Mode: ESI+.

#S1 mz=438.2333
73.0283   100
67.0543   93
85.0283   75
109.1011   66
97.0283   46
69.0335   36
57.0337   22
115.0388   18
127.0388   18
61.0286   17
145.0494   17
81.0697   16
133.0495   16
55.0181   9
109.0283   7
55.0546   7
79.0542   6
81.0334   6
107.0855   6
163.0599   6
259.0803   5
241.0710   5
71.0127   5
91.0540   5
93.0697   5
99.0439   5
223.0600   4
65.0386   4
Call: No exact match. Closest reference: [(1S,5R)-6,6-Dimethylbicyclo[3.1.1]hept-2-en-2-yl]methyl 6-O-alpha-L-arabinopyranosyl-beta-D-glucopyranoside, CC1(C)C2CC=C(COC3OC(COC4OCC(O)C(O)C4O)C(O)C(O)C3O)C1C2 ([M+NH4]+ 464.2490), shifted by -26.0157 (-C2H2). Formula C19H32O10, [M+NH4]+. Reads as C2H2 fewer. The scaffold is a hypothesis. Collision energy 27.5.

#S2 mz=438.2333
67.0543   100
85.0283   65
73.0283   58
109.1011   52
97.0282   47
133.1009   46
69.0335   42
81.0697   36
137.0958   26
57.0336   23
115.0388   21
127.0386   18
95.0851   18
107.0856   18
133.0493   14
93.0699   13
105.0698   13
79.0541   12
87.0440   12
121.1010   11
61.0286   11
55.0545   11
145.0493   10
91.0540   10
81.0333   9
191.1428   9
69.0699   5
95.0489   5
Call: Peaks explained: 133.1009 C10H13+, 109.1011 C8H13+, 97.0282 C5H5O2+, 85.0283 C4H5O2+, 73.0283 C3H5O2+, 67.0543 C5H7+. Level 3: related to the [M+NH4]+ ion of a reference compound, CC1(C)C2CC=C(COC3OC(COC4OCC(O)(CO)C4O)C(O)C(O)C3O)C1C2, with -C2H2 (-26.0157 Da). Ion C19H36NO10+, neutral C19H32O10. The scaffold is a hypothesis. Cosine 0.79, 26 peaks. Collision energy 27.5.

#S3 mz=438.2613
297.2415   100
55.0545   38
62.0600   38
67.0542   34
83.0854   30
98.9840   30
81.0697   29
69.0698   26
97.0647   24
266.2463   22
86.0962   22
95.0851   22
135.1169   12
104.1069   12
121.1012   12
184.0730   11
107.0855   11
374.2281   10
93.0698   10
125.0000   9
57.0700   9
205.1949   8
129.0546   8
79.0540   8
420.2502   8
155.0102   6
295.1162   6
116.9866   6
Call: Main product ions: 297.2415 C18H33O3+, 55.0545 C4H7+. The ion is C20H41NO7P+. Estimated probability 1.00. Collision energy 27.5.

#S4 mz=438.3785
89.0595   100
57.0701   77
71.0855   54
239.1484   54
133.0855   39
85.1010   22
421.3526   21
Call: Assigned ions: 239.1484 C10H23O6+, 85.1010 C6H13+, 71.0855 C5H11+, 57.0701 C4H9+. Ion C23H52NO6+, likely [M+NH4]+ of C23H48O6; structure open. Estimated probability 0.99. Collision energy 27.5.
Possible structures for C23H48O6 [M+NH4]+ (probability): 30% 2-[2-[2-[2-(2-tridecoxyethoxy)ethoxy]ethoxy]ethoxy]ethanol, CCCCCCCCCCCCCOCCOCCOCCOCCOCCO; 70% something else

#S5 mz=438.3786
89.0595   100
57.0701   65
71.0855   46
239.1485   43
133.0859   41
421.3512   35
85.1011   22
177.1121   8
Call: Ion C23H52NO6+, likely [M+NH4]+ of C23H48O6; structure open. Estimated probability 0.99. Collision energy 27.5.
Possible structures for C23H48O6 [M+NH4]+ (probability): 30% 2-[2-[2-[2-(2-tridecoxyethoxy)ethoxy]ethoxy]ethoxy]ethanol, CCCCCCCCCCCCCOCCOCCOCCOCCOCCO; 70% something else

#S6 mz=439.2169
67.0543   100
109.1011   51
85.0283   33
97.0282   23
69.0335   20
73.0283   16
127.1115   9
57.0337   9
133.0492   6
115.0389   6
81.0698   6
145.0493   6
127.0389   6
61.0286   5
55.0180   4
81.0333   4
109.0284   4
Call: Ion C19H35O11+, likely [M+H]+ of C19H34O11; structure open. Estimated probability 0.86. Collision energy 27.5.

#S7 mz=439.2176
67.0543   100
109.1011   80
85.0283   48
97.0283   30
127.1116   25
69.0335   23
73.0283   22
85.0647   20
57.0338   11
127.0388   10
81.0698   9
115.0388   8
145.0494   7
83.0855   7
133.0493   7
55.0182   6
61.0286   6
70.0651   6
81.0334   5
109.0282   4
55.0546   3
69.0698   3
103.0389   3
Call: Ion C19H35O11+, likely [M+H]+ of C19H34O11; structure open. Estimated probability 0.86. Collision energy 27.5.

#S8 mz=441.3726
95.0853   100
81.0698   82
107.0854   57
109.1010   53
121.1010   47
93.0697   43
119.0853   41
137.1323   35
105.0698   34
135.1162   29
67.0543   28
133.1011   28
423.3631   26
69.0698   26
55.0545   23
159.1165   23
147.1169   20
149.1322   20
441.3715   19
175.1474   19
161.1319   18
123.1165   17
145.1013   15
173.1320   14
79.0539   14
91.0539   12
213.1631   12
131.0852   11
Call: The ion is C30H49O2+. Estimated probability 1.00. Collision energy 27.5.
Possible structures for C30H48O2 [M+H]+ (probability): 8% allobetulone, CC1(C)CCC23CCC4(C)C(CCC5C6(C)CCC(=O)C(C)(C)C6CCC54C)C2C1OC3; 4% Betulinaldehyde, C=C(C)C1CCC2(C=O)CCC3(C)C(CCC4C5(C)CCC(O)C(C)(C)C5CCC43C)C12; 4% CC1(C)CCC23CCC4(C)C(CCC5C6(C)C(=O)CCC(C)(C)C6CCC54C)C2C1OC3; 3% C=C(C=O)C1CCC2(C)CCC3(C)C(CCC4C5(C)CCC(O)C(C)(C)C5CCC43C)C12; 81% something else

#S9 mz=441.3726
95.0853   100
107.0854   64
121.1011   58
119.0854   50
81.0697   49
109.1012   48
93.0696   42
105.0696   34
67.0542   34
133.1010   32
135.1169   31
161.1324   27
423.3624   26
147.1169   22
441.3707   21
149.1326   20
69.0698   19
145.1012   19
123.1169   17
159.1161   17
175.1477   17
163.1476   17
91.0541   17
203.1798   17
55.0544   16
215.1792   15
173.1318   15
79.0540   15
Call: The ion is C30H49O2+. Estimated probability 1.00. Collision energy 27.5.
Possible structures for C30H48O2 [M+H]+ (probability): 8% allobetulone, CC1(C)CCC23CCC4(C)C(CCC5C6(C)CCC(=O)C(C)(C)C6CCC54C)C2C1OC3; 4% Betulinaldehyde, C=C(C)C1CCC2(C=O)CCC3(C)C(CCC4C5(C)CCC(O)C(C)(C)C5CCC43C)C12; 4% CC1(C)CCC23CCC4(C)C(CCC5C6(C)C(=O)CCC(C)(C)C6CCC54C)C2C1OC3; 3% C=C(C=O)C1CCC2(C)CCC3(C)C(CCC4C5(C)CCC(O)C(C)(C)C5CCC43C)C12; 81% something else

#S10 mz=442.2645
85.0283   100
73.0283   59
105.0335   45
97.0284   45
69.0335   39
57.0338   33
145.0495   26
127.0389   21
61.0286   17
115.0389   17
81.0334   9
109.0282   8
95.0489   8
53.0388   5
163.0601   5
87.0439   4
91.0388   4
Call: Fragments: 97.0284 C5H5O2+, 85.0283 C4H5O2+, 73.0283 C3H5O2+, 69.0335 C4H5O+. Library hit: 2-octoxy-6-[[(2S,3R,4S,5R)-3,4,5-trihydroxyoxan-2-yl]oxymethyl]oxane-3,4,5-triol; C19H36O10; [M+NH4]+; CCCCCCCCOC1OC(COC2OCC(O)C(O)C2O)C(O)C(O)C1O. Regioisomers cannot be ruled out by MS2. Collision energy 27.5.

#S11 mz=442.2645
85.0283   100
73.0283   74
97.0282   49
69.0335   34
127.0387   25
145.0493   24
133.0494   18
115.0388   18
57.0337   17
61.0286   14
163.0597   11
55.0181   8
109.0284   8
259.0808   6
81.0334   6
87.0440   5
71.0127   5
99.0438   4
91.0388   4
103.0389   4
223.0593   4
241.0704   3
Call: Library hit: 2-octoxy-6-[[(2S,3R,4S,5R)-3,4,5-trihydroxyoxan-2-yl]oxymethyl]oxane-3,4,5-triol; C19H36O10; [M+NH4]+; CCCCCCCCOC1OC(COC2OCC(O)C(O)C2O)C(O)C(O)C1O. A positional isomer or stereoisomer could give the same spectrum. Collision energy 27.5.

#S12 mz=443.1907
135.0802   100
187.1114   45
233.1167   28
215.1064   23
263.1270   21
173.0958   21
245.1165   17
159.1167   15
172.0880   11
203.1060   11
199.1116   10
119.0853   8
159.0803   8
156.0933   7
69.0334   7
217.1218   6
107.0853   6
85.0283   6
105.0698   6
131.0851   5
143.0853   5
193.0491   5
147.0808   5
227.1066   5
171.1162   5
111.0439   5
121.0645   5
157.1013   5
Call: Fragments: 233.1167 C14H17O3+, 215.1064 C14H15O2+, 187.1114 C13H15O+, 135.0802 C9H11O+. Ion C21H31O10+, likely [M+H]+ of C21H30O10; structure open. Estimated probability 0.98. Collision energy 27.5.
Possible structures for C21H30O10 [M+H]+ (probability): 9% CC(C=CC1(O)C(C)=CC(=O)CC1(C)COC1OC(CO)C(O)C(O)C1O)=CC(=O)O; 8% CC(C=CC1(O)C(COC2OC(CO)C(O)C(O)C2O)=CC(=O)CC1(C)C)=CC(=O)O; 83% something else

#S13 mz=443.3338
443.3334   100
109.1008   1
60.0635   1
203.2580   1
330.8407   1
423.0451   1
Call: Unassigned. Collision energy 27.5.

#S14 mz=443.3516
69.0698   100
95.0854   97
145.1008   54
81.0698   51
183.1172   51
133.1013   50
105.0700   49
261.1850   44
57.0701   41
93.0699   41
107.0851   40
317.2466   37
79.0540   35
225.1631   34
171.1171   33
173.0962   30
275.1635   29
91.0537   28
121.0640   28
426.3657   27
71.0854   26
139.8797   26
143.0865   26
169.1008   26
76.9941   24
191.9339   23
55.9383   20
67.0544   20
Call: No confident match or formula. Collision energy 27.5.

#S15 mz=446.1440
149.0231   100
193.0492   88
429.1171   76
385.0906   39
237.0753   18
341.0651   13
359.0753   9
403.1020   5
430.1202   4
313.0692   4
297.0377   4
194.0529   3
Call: Ion C22H24NO9+, likely [M+NH4]+ of C22H20O9; structure open. Estimated probability 0.94. Collision energy 27.5.
Possible structures for C22H20O9 [M+NH4]+ (probability): 26% O=C1OCCOCCOC(=O)c2ccc(cc2)C(=O)OCCOC(=O)c2ccc1cc2; 12% O=C1OCCOCCOC(=O)c2cccc(c2)C(=O)OCCOC(=O)c2cccc1c2; 9% O=C1OCCOCCOC(=O)c2ccccc2C(=O)OCCOC(=O)c2ccccc21; 53% something else

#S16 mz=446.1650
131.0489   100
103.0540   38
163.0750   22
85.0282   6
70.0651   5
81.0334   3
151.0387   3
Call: The ion is C19H28NO11+. Estimated probability 1.00. Collision energy 27.5.

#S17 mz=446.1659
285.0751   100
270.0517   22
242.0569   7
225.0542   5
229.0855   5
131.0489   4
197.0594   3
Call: No confident match or formula. Collision energy 27.5.

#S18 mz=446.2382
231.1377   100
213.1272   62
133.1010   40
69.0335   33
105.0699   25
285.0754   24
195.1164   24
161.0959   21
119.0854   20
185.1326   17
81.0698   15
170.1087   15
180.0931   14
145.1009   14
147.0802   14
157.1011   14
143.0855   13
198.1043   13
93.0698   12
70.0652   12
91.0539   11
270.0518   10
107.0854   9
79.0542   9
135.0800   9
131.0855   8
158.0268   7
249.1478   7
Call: Assigned ions: 231.1377 C15H19O2+, 213.1272 C15H17O+, 133.1010 C10H13+. Ion C21H36NO9+, likely [M+NH4]+ of C21H32O9; structure open. Estimated probability 0.96. Collision energy 27.5.

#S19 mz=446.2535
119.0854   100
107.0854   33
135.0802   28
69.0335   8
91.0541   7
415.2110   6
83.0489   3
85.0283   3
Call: The ion is C25H36NO6+. Estimated probability 1.00. Collision energy 27.5.

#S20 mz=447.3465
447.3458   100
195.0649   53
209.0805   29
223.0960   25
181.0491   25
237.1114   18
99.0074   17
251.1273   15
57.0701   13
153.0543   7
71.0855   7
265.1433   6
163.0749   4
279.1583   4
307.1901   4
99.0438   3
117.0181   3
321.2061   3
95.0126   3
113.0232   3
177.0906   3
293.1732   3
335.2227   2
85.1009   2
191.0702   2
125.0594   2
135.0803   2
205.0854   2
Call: The ion is C28H47O4+. Estimated probability 0.93. Collision energy 27.5.

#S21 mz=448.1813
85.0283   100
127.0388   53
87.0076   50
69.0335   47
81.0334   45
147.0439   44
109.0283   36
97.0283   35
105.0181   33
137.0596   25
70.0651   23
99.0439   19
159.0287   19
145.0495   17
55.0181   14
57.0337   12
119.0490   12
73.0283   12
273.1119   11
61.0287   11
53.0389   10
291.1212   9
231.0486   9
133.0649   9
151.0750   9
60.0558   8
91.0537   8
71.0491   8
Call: Fragments: 127.0388 C6H7O3+, 85.0283 C4H5O2+. The ion is C19H30NO11+. Estimated probability 1.00. Collision energy 27.5.

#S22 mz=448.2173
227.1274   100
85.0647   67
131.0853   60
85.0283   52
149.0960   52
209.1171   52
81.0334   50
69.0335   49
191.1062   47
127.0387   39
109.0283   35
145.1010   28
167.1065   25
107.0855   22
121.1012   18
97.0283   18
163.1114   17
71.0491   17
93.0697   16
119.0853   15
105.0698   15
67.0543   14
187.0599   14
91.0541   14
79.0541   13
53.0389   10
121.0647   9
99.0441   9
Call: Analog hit: 12:4+3O fatty acyl hexoside | O=C(O)CC1CCC(=O)C1CC=CCCOC1OC(CO)C(O)C(O)C1O | [M+NH4]+ | delta +42.0106 | +C2H2O. Likely C20H30O10, observed as [M+NH4]+. Most simply an acetyl group added, position undetermined. The link is tentative. Collision energy 27.5.

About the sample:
Study organism: Glycine max
Acquired on: Q Exactive
Project: Reference metabolome of Glycine max, several tissues, redundant spectra removed
